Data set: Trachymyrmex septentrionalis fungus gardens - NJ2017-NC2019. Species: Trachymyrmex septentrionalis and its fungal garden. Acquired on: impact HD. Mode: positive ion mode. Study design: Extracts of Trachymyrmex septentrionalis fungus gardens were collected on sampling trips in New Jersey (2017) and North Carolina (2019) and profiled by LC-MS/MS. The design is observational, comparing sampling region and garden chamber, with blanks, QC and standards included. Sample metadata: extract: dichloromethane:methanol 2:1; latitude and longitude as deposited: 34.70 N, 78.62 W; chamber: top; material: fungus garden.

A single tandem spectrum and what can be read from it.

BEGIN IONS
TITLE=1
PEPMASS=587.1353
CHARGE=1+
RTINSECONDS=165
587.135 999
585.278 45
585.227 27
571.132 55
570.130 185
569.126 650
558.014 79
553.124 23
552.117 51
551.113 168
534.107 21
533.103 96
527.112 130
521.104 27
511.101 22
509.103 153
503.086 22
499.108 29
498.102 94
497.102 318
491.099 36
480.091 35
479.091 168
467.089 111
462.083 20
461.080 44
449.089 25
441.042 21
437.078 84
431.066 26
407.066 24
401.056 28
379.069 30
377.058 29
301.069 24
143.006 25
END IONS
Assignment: Assigned ions: 569.126 C23H16F3N10O5+, 551.113 C23H14F3N10O4+, 533.103 C23H12F3N10O3+, 521.104 C22H12F3N10O3+, 491.099 C17H13F2N10O6+. Level 4: C23H18F3N10O6+.
